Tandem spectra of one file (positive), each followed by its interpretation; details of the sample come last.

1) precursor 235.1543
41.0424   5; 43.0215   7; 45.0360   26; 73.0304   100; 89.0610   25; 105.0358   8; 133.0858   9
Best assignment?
C11H23O5+; most likely C11H22O5 as [M+H]+. No structure assigned. Class: Carboxylic acids and derivatives. Confidence 0.97. Eluted at 675 s.
Annotated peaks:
  133.0858 C6H13O3+ (loss of C5H10O2)
  89.0610 C4H9O2+ (loss of C7H14O3)
  73.0304 C3H5O2+ (loss of C8H18O3)
Ranked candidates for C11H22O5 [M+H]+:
  2-[2-(2-butoxyethoxy)ethoxy]ethyl formate, CCCCOCCOCCOCCOC=O, p=0.23
  not listed, p=0.77

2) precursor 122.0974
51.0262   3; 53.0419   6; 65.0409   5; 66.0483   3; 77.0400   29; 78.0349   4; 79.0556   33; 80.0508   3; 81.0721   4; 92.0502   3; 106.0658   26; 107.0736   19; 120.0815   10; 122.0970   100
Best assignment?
C8H12N+; most likely C8H11N as [M+H]+. No structure assigned. Class: Pyridines and derivatives. Confidence 0.99. Eluted at 676 s.
Annotated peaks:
  122.0970 C8H12N+ (precursor)
  106.0658 C7H8N+ (loss of CH4)
  92.0502 C6H6N+ (loss of C2H6)
  80.0508 C5H6N+ (loss of C3H6)
  79.0556 C6H7+ (loss of C2H5N)
  78.0349 C5H4N+ (loss of C3H8)
  77.0400 C6H5+ (loss of C2H7N)
Ranked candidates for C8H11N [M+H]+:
  2,4,6-Trimethylpyridine, Cc1cc(C)nc(C)c1, p=0.15
  2,3,6-trimethylpyridine, Cc1ccc(C)c(C)n1, p=0.06
  2,3,5-Trimethylpyridine, Cc1cnc(C)c(C)c1, p=0.04
  not listed, p=0.75

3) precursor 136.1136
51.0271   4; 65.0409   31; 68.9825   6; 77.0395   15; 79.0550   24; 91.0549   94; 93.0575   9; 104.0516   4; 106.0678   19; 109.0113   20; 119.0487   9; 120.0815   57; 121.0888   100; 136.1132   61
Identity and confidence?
The ion is C9H14N+. Confidence 1.00. Eluted at 676 s.
Annotated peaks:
  136.1132 C9H14N+ (precursor)
  120.0815 C8H10N+ (loss of CH4)
  91.0549 C7H7+ (loss of C2H7N)
  79.0550 C6H7+ (loss of C3H7N)
  77.0395 C6H5+ (loss of C3H9N)

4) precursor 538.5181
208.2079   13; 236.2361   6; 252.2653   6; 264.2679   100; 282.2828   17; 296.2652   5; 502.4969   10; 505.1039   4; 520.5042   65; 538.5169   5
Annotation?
[M+H]+ of Cer 18:1;O2/16:0, C34H67NO3 (rule-based lipid annotation). Eluted at 678 s.
Annotated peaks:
  538.5169 C34H68NO3+ (precursor)
  520.5042 C34H66NO2+ (loss of H2O)
  502.4969 C34H64NO+ (loss of 2 H2O)
  282.2828 C18H36NO+
  264.2679 C18H34N+
  236.2361 C16H30N+
  208.2079 C14H26N+

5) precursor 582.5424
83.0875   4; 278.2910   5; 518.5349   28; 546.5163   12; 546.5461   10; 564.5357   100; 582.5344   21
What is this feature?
The ion is C36H72NO4+. Confidence 1.00. Eluted at 678 s.
Annotated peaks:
  564.5357 C36H70NO3+ (loss of H2O)
  518.5349 C35H68NO+ (loss of CH2O2 + H2O)
  83.0875 C6H11+

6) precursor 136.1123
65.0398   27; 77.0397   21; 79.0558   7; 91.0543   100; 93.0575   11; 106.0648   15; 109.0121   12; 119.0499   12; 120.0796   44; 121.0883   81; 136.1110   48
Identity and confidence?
The ion is C9H14N+. Confidence 1.00. Eluted at 679 s.
Annotated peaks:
  136.1110 C9H14N+ (precursor)
  120.0796 C8H10N+ (loss of CH4)
  106.0648 C7H8N+ (loss of C2H6)
  91.0543 C7H7+ (loss of C2H7N)
  79.0558 C6H7+ (loss of C3H7N)
  77.0397 C6H5+ (loss of C3H9N)
  65.0398 C5H5+ (loss of C4H9N)

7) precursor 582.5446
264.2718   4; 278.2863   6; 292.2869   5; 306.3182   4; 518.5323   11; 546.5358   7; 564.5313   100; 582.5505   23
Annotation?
The ion is C36H72NO4+. Confidence 1.00. Eluted at 680 s.
Annotated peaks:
  582.5505 C36H72NO4+ (precursor)
  564.5313 C36H70NO3+ (loss of H2O)
  518.5323 C35H68NO+ (loss of CH2O2 + H2O)
  306.3182 C21H40N+
  278.2863 C19H36N+
  264.2718 C18H34N+

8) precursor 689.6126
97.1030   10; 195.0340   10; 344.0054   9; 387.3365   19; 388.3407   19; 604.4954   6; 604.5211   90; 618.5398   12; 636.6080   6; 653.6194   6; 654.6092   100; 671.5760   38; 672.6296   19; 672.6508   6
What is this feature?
No annotation. Eluted at 683 s.

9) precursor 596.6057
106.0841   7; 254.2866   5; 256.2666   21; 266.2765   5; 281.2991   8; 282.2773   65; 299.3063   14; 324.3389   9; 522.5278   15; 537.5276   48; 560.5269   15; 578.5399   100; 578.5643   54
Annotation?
Not annotated. Eluted at 691 s.

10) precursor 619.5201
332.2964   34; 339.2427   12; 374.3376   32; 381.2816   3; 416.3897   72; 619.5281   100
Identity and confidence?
C41H67N2O2+; most likely C41H66N2O2 as [M+H]+. No structure assigned. Class: Benzene and substituted derivatives. Confidence 0.91. Eluted at 696 s.
Annotated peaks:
  619.5281 C41H67N2O2+ (precursor)
  416.3897 C28H50NO+
  381.2816 C26H37O2+
  339.2427 C22H31N2O+
  332.2964 C22H38NO+
Ranked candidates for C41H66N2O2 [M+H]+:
  CCCCCCCCCCCCCCCC(=O)N(C(=O)Nc1c(C(C)C)cccc1C(C)C)c1c(C(C)C)cccc1C(C)C (in silico), p=0.16
  not listed, p=0.84

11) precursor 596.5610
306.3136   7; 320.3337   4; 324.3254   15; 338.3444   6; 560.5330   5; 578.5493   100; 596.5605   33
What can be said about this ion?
[M+H]+ of Cer 37:1;O3, C37H73NO4. Confidence 0.94. Eluted at 698 s.
Annotated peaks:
  596.5605 C37H74NO4+ (precursor)
  578.5493 C37H72NO3+ (loss of H2O)
  338.3444 C22H44NO+
  324.3254 C21H42NO+
  320.3337 C22H42N+
  306.3136 C21H40N+

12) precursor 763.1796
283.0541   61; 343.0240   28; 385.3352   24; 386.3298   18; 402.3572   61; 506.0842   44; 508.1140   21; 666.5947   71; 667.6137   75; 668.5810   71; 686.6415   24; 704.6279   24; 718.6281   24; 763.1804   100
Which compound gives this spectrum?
Unassigned. Eluted at 702 s.

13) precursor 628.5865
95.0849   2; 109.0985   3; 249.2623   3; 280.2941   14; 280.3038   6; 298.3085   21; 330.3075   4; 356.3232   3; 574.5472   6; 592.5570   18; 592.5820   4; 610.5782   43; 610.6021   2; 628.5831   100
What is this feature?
[M+H]+ of Cer 38:0;O4, C38H77NO5. Confidence 0.93. Eluted at 705 s.
Annotated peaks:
  628.5831 C38H78NO5+ (precursor)
  610.5782 C38H76NO4+ (loss of H2O)
  574.5472 C34H72NO5+ (loss of C4H6)
  298.3085 C19H40NO+
  280.3038 C19H38N+
  95.0849 C7H11+

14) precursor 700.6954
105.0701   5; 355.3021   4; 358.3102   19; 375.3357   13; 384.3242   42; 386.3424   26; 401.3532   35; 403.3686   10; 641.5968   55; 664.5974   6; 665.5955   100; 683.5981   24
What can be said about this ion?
Unassigned. Eluted at 710 s.

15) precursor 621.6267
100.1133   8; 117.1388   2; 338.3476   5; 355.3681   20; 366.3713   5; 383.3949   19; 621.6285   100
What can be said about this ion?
C40H81N2O2+; most likely C40H80N2O2 as [M+H]+. No structure assigned. Class: Fatty Acyls. Confidence 0.99. Eluted at 711 s.
Annotated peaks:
  621.6285 C40H81N2O2+ (precursor)
  366.3713 C24H48NO+
  355.3681 C22H47N2O+
  117.1388 C6H17N2+
  100.1133 C6H14N+
Ranked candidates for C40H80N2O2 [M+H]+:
  CCCCCCCCCCCCCCCCCC(=O)NCCCCCCNC(=O)CCCCCCCCCCCCCCC (in silico), p=0.19
  N-[(5R)-5-(hexadecanoylamino)hexyl]octadecanamide, CCCCCCCCCCCCCCCCCC(=O)NCCCCC(C)NC(=O)CCCCCCCCCCCCCCC, p=0.07
  N-[(2R)-6-(hexadecanoylamino)hexan-2-yl]octadecanamide, CCCCCCCCCCCCCCCCCC(=O)NC(C)CCCCNC(=O)CCCCCCCCCCCCCCC, p=0.04
  not listed, p=0.70

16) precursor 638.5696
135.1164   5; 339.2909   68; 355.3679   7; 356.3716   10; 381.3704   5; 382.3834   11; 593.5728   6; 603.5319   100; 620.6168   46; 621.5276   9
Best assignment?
[M+NH4]+ of DG 18:1_18:1, C39H72O5 (rule-based lipid annotation). Chain lengths come from the fragments; sn-positions and double-bond positions are open. Eluted at 716 s.
Annotated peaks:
  603.5319 C39H71O4+ (loss of H2O + NH3)
  381.3704 C25H49O2+
  339.2909 C21H39O3+
  135.1164 C10H15+

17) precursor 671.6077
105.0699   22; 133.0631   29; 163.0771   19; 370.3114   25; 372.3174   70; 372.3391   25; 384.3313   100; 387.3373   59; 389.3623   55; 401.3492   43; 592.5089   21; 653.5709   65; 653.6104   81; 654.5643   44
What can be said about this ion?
No annotation. Eluted at 717 s.

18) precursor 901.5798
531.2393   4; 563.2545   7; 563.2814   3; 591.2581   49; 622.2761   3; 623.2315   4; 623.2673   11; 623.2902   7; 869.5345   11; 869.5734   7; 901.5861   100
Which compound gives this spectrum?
Unassigned. Eluted at 724 s.

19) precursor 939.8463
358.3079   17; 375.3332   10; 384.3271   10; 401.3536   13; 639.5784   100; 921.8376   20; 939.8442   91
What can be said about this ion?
No confident match or formula. Eluted at 724 s.

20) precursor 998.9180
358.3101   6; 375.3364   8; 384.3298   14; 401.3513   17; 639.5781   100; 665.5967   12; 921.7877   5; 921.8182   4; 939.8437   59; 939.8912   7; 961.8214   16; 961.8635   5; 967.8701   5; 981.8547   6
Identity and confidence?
No annotation. Eluted at 725 s.

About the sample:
Acquired on: TripleTOF 5600
Study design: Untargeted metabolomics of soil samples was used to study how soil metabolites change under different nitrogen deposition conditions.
This injection: method: positive mode, TripleTOF 5600; run type: pooled QC
Study: Nitrogen deposition soil samples
MassIVE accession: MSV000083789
